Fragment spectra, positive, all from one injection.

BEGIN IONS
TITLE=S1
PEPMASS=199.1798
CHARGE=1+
74.0967 100 C4H12N+
100.0757 37 C5H10NO+ (loss of C6H13N)
114.9802 6
132.9908 19
141.1389 40 C8H17N2+ (loss of C3H6O)
156.0775 14
157.0723 7
158.1541 52 C9H20NO+ (loss of C2H3N)
170.1777 57
199.1811 33 precursor
END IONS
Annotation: Composition C11H23N2O+; not identified further. Confidence 0.98. Retention 350 s.

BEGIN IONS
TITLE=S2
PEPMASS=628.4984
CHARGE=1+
57.0704 29 C4H9+
71.0860 26 C5H11+
73.0289 11 C3H5O2+
85.1014 7 C6H13+
87.0445 5 C4H7O2+
89.0599 100 C4H9O2+
91.9258 6
133.0862 46 C6H13O3+
177.1126 21 C8H17O4+
367.1208 7
END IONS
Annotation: Likely formula C32H66O10 ([M+NH4]+, ion C32H70NO10+). Likely class: Organooxygen compounds. Confidence 0.95. Retention 341 s.
Structure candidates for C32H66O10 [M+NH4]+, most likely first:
CCCCCCCCCCCCCCOCCOCCOCCOCCOCCOCCOCCOCCOCCO (50%)
not listed (50%)

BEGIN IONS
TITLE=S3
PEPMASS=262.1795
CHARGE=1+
57.0704 6 C4H9+
58.0656 21 C3H8N+
90.9766 3
124.0870 4
138.1027 4
144.9821 3
181.0034 3
189.0911 6 C12H13O2+ (loss of C4H11N)
245.1539 4 C16H21O2+ (loss of NH3)
262.1800 100 precursor
END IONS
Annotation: Composition C16H24NO2+; not identified further. Confidence 1.00. Retention 462 s.

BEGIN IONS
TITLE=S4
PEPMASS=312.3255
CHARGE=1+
57.0707 3 C4H9+
60.0447 1 C2H6NO+
71.0857 1 C5H11+
88.0758 17 C4H10NO+
140.1803 1
150.1941 1
256.2630 2 C16H34NO+ (loss of C4H8)
270.2798 2 C17H36NO+ (loss of C3H6)
312.3255 100 precursor
END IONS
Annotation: Likely formula C20H41NO ([M+H]+, ion C20H42NO+). Confidence 0.97. Retention 355 s.
Structure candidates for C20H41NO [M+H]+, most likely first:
N-hexadecylbutanamide, CCCCCCCCCCCCCCCCNC(=O)CCC (35%)
N-hexadecyl-2-methylpropanamide, CCCCCCCCCCCCCCCCNC(=O)C(C)C (4%)
not listed (61%)

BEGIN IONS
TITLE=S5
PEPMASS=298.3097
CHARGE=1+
57.0705 7 C4H9+
67.0549 4 C5H7+
71.0860 4 C5H11+
91.9284 4
132.0443 4
133.0855 3
233.8994 4
256.2634 35 C16H34NO+ (loss of C3H6)
257.2664 15
298.3099 100 precursor
END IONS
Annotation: Likely formula C19H39NO ([M+H]+, ion C19H40NO+). Confidence 0.91. Retention 348 s.
Structure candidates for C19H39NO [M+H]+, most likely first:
Hexadecanoic acid propylamide, CCCCCCCCCCCCCCCC(=O)NCCC (16%)
Palmitoylisopropylamide, CCCCCCCCCCCCCCCC(=O)NC(C)C (3%)
not listed (81%)

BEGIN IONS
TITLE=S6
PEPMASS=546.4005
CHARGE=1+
71.0858 40 C5H11+
85.1011 27 C6H13+
89.0598 100
121.0649 35 C8H9O+
133.0859 61
165.0914 17 C10H13O2+
177.1119 15
247.2065 20 C17H27O+
291.2311 32 C19H31O2+
403.2317 16 C20H35O8+
END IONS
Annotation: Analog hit: Nonoxynol-9 | CCCCCCCCCc1ccc(OCCOCCOCCOCCOCCOCCOCCOCCOCCO)cc1 | [M+NH4]+ | delta -88.0524 | -C4H8O2. 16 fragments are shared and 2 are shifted. Ion C29H56NO8+, neutral C29H52O8. The scaffold is a hypothesis. Retention 324 s.

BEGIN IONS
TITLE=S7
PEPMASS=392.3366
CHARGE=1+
57.0704 19 C4H9+
71.0859 17 C5H11+
73.0287 100 C3H5O2+
85.1013 14 C6H13+
89.0599 32
133.0857 9
149.0236 7
151.0965 34 C6H15O4+
161.0810 5 C7H13O4+
179.0913 14 C7H15O5+
END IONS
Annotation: Likely formula C21H42O5 ([M+NH4]+, ion C21H46NO5+). Confidence 0.73. Retention 349 s.
Structure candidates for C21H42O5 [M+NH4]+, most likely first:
CCCCCCCCCCCCCCOCCOCCOCCOC=O (in silico) (17%)
not listed (83%)

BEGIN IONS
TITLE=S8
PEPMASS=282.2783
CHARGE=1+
57.0705 26 C4H9+
69.0701 36 C5H9+
71.0860 21 C5H11+
81.0700 27 C6H9+
83.0858 25 C6H11+
95.0855 30 C7H11+
97.1012 26 C7H13+
109.1013 31 C8H13+
242.2839 100
282.2763 44 precursor
END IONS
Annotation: Composition C18H36NO+; not identified further. Confidence 1.00. Retention 310 s.

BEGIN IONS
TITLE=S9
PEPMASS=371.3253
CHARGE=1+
80.9482 4
87.0643 3
90.9768 11
124.0870 5
268.2633 100 C17H34NO+
268.2909 5
269.2661 21
END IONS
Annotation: Composition C21H43N2O3+; not identified further. Confidence 0.99. Retention 290 s.

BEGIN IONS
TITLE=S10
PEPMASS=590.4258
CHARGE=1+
57.0703 16 C4H9+
71.0858 35 C5H11+
85.1014 25 C6H13+
87.0442 17 C4H7O2+
89.0598 100
121.0647 24 C8H9O+
133.0858 68
177.1117 21
247.2053 24 C17H27O+
291.2316 32 C19H31O2+
END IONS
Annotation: Likely formula C31H56O9 ([M+NH4]+, ion C31H60NO9+). Likely class: Phenol ethers. Confidence 0.97. Retention 324 s.
Structure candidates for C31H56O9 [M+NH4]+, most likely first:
CCCCCCCCCc1ccc(OCCOCCOCCOCCOCCOCCOCCOCCO)cc1 (42%)
CCCCCCC(C)(C)c1ccc(OCCOCCOCCOCCOCCOCCOCCOCCO)cc1 (7%)
CCC(C)CCC(CC)c1ccc(OCCOCCOCCOCCOCCOCCOCCOCCO)cc1 (3%)
not listed (48%)

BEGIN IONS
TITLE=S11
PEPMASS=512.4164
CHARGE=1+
57.0705 9 C4H9+
71.0858 8 C5H11+
85.1015 7 C6H13+
89.0598 100 C4H9O2+
90.9768 5
133.0860 72 C6H13O3+
134.0891 3
177.1123 14 C8H17O4+
239.1492 4 C10H23O6+
327.2010 30 C14H31O8+
END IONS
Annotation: Likely formula C26H54O8 ([M+NH4]+, ion C26H58NO8+). Likely class: Organooxygen compounds. Confidence 0.94. Retention 327 s.
Structure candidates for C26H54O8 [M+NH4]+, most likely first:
Dodecylheptaglycol, CCCCCCCCCCCCOCCOCCOCCOCCOCCOCCOCCO (30%)
CCCCCCCCCCC(C)OCCOCCOCCOCCOCCOCCOCCO (in silico) (5%)
not listed (65%)

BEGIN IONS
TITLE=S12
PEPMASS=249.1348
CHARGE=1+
124.0869 100 C6H10N3+
125.0709 14 C6H9N2O+
125.0905 16
148.0870 12 C8H10N3+
165.1136 11 C8H13N4+ (loss of C4H4O2)
166.0973 12 C8H12N3O+ (loss of C4H5NO)
190.0974 17 C10H12N3O+ (loss of C2H5NO)
207.1241 32 C10H15N4O+ (loss of C2H2O)
208.1074 11 C10H14N3O2+ (loss of C2H3N)
249.1343 26 precursor
END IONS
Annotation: Tentative composition C12H17N4O2+. Confidence 0.57. Retention 438 s.

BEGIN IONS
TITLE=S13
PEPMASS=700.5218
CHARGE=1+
57.0705 8 C4H9+
71.0859 24 C5H11+
73.0287 100 C3H5O2+
85.1016 13 C6H13+
89.0600 48 C4H9O2+
104.9360 8
133.0859 31 C6H13O3+
177.1121 8 C8H17O4+
481.2881 8
656.1472 8
END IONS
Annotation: Likely formula C35H70O12 ([M+NH4]+, ion C35H74NO12+). Confidence 0.92. Retention 345 s.
Structure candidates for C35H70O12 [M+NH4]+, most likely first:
CCCCCCCCCCCCOCCOCCOCCOCCOCCOCCOCCOCCOCCOCCC(=O)OCC (10%)
CCCCCCCCCCCCCOCCOCCOCCOCCOCCOCCOCCOCCOCCOCCC(=O)OC (7%)
not listed (83%)

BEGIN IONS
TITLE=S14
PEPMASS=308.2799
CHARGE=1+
57.0704 21 C4H9+
59.0499 3
71.0857 24 C5H11+
85.1014 25 C6H13+
89.0598 100
90.9767 52
133.0859 20
151.0965 63 C6H15O4+
162.9976 5
291.2527 19 C16H35O4+ (loss of NH3)
END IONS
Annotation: Likely formula C16H34O4 ([M+NH4]+, ion C16H38NO4+). Likely class: Organooxygen compounds. Confidence 0.98. Retention 313 s.
Structure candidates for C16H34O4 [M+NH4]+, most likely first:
2-[2-(2-decoxyethoxy)ethoxy]ethanol, CCCCCCCCCCOCCOCCOCCO (49%)
2-[2-[2-(8-methylnonoxy)ethoxy]ethoxy]ethanol, CC(C)CCCCCCCOCCOCCOCCO (14%)
2-[2-[2-(3-methylnonoxy)ethoxy]ethoxy]ethanol, CCCCCCC(C)CCOCCOCCOCCO (6%)
2-[2-[2-(7-methylnonoxy)ethoxy]ethoxy]ethanol, CCC(C)CCCCCCOCCOCCOCCO (4%)
not listed (27%)

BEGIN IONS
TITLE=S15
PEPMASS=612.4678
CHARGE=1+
57.0705 29 C4H9+
71.0860 29 C5H11+
73.0287 100 C3H5O2+
85.1013 9 C6H13+
89.0598 79 C4H9O2+
117.0915 8 C6H13O2+
133.0859 39 C6H13O3+
177.1123 12 C8H17O4+
282.2783 11 C18H36NO+
446.7846 8
END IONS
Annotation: Likely formula C31H62O10 ([M+NH4]+, ion C31H66NO10+). Confidence 0.97. Retention 347 s.

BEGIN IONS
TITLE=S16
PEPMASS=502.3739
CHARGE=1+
57.0704 20 C4H9+
71.0859 40 C5H11+
85.1015 24 C6H13+
89.0598 100
121.0648 43 C8H9O+
133.0862 66
165.0909 37 C10H13O2+
247.2059 24 C17H27O+
291.2312 22
359.2059 27 C18H31O7+
END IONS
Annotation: Composition C27H52NO7+; not identified further. Likely class: Benzene and substituted derivatives. Confidence 1.00. Retention 324 s.

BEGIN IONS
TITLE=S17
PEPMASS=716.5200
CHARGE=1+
57.0704 20 C4H9+
67.9988 4
71.0858 19 C5H11+
73.0288 100 C3H5O2+
73.0653 5 C4H9O+
85.1014 6 C6H13+
89.0598 37 C4H9O2+
133.0860 21 C6H13O3+
205.1072 4 C9H17O5+
361.8555 4
END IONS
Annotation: Likely formula C35H70O13 ([M+NH4]+, ion C35H74NO13+). Confidence 0.97. Retention 334 s.
Structure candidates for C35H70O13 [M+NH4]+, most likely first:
CCCCCCCCOCCOCCOCCOCCOCCOCCOCCOCCOCCOCCOCCC(=O)OC(C)(C)C (8%)
CCCCCCCCCCCCOCCOCCOCCOCCOCCOCCOCCOCCOCCOCCOCCC(=O)O (3%)
not listed (89%)

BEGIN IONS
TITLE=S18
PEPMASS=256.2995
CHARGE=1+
57.0705 23 C4H9+
60.0449 7
71.0859 16 C5H11+
85.1013 9 C6H13+
87.9768 4
89.0595 7
109.1017 4
161.9693 4
195.1390 4
256.2998 100 precursor
END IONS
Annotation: Composition C17H38N+; not identified further. Likely class: Organonitrogen compounds. Confidence 1.00. Retention 330 s.

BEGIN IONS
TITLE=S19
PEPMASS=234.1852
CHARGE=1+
57.0704 14 C4H9+
73.0287 3
88.0215 5
104.0084 3
105.0335 100 C7H5O+
106.0368 4
179.1058 13
191.0925 4
193.9305 5
234.1849 98 precursor
END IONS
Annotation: Composition C15H24NO+; not identified further. Likely class: Benzene and substituted derivatives. Confidence 1.00. Retention 305 s.

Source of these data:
Mass spectrometer: Q Exactive
Run type: blank
Study: ONR MouseStudy
